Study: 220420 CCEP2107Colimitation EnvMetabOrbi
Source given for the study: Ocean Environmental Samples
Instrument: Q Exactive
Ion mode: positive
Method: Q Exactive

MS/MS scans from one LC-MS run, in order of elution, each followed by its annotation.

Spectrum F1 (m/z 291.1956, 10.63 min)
mz 135.081 abund 100 "C9H11O+ (loss of C9H16O2)" | mz 276.151 abund 64 | mz 261.128 abund 52 | mz 259.170 abund 36 "C17H23O2+ (loss of CH4O)" | mz 149.097 abund 32 "C10H13O+ (loss of C8H14O2)"
mz 109.101 abund 28 "C8H13+ (loss of C10H14O3)" | mz 107.086 abund 27 "C8H11+ (loss of C10H16O3)" | mz 93.070 abund 25 "C7H9+ (loss of C11H18O3)" | mz 231.174 abund 21 "C16H23O+ (loss of C2H4O2)" | mz 95.086 abund 19 "C7H11+ (loss of C11H16O3)"
mz 163.112 abund 19 "C11H15O+ (loss of C7H12O2)" | mz 247.148 abund 19 | mz 81.070 abund 18 "C6H9+" | mz 121.101 abund 18 "C9H13+ (loss of C9H14O3)" | mz 119.086 abund 18 "C9H11+ (loss of C9H16O3)"
mz 131.085 abund 16 "C10H11+ (loss of C8H16O3)" | mz 133.101 abund 16 "C10H13+ (loss of C8H14O3)" | mz 157.101 abund 15 "C12H13+ (loss of C6H14O3)"
Result: The ion is C18H27O3+.

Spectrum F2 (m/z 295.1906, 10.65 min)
mz 179.107 abund 100 "C11H15O2+ (loss of C6H12O2)" | mz 263.165 abund 43 "C16H23O3+ (loss of CH4O)" | mz 295.192 abund 43 "precursor" | mz 211.133 abund 14 "C12H19O3+ (loss of C5H8O)" | mz 155.070 abund 9 "C8H11O3+ (loss of C9H16O)"
mz 277.218 abund 3 | mz 123.044 abund 3 | mz 235.170 abund 3 | mz 81.070 abund 3 | mz 95.049 abund 3
mz 263.200 abund 3 | mz 137.096 abund 3 | mz 101.060 abund 2 | mz 263.143 abund 2 | mz 235.148 abund 2
mz 95.086 abund 2 | mz 129.055 abund 2
Result: Ion C17H27O4+, likely [M+H]+ of C17H26O4; structure open.

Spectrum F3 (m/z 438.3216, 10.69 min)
mz 420.311 abund 100 "C25H42NO4+ (loss of H2O)" | mz 438.322 abund 54 "precursor" | mz 402.301 abund 44 "C25H40NO3+ (loss of 2 H2O)" | mz 343.263 abund 34 "C23H35O2+ (loss of C2H9NO3)" | mz 378.301 abund 30 "C23H40NO3+ (loss of C2H4O2)"
mz 283.242 abund 30 | mz 318.279 abund 29 "C21H36NO+ (loss of C4H8O4)" | mz 161.130 abund 28 | mz 361.274 abund 23 "C23H37O3+ (loss of C2H7NO2)" | mz 153.125 abund 22
mz 121.099 abund 22 | mz 135.114 abund 21 | mz 95.083 abund 21 | mz 379.285 abund 20 "C23H39O4+ (loss of C2H5NO)" | mz 107.083 abund 19
mz 199.148 abund 19 "C15H19+" | mz 149.094 abund 18 | mz 360.290 abund 17 "C23H38NO2+ (loss of C2H6O3)"
Result: The ion is C25H44NO5+.

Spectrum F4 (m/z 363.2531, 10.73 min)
mz 89.060 abund 100 | mz 195.123 abund 64 | mz 93.070 abund 42 "C7H9+" | mz 133.086 abund 41 | mz 251.176 abund 36
mz 89.042 abund 33 | mz 107.086 abund 31 "C8H11+" | mz 81.070 abund 30 "C6H9+" | mz 133.101 abund 29 "C10H13+" | mz 131.086 abund 25 "C10H11+"
mz 79.054 abund 25 "C6H7+" | mz 121.101 abund 25 "C9H13+" | mz 145.101 abund 24 "C11H13+" | mz 348.055 abund 23 | mz 119.086 abund 22 "C9H11+"
mz 151.076 abund 21 "C9H11O2+" | mz 149.133 abund 19 "C11H17+" | mz 105.070 abund 19 "C8H9+"
Result: Ion C22H35O4+, likely [M+H]+ of C22H34O4; structure open.

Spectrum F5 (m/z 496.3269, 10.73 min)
mz 478.317 abund 100 "C27H44NO6+ (loss of H2O)" | mz 343.264 abund 46 "C23H35O2+ (loss of C4H11NO5)" | mz 460.306 abund 45 "C27H42NO5+ (loss of 2 H2O)" | mz 161.133 abund 42 "C12H17+" | mz 95.086 abund 40 "C7H11+"
mz 283.242 abund 39 "C21H31+" | mz 496.327 abund 37 "precursor" | mz 135.117 abund 35 "C10H15+" | mz 81.070 abund 35 "C6H9+" | mz 121.101 abund 35 "C9H13+"
mz 149.096 abund 33 "C10H13O+" | mz 118.050 abund 32 "C4H8NO3+" | mz 107.086 abund 30 "C8H11+" | mz 153.128 abund 29 "C10H17O+" | mz 133.101 abund 28 "C10H13+"
mz 199.148 abund 27 "C15H19+" | mz 147.117 abund 26 "C11H15+" | mz 361.274 abund 26 "C23H37O3+ (loss of C4H9NO4)"
Result: The ion is C27H46NO7+.
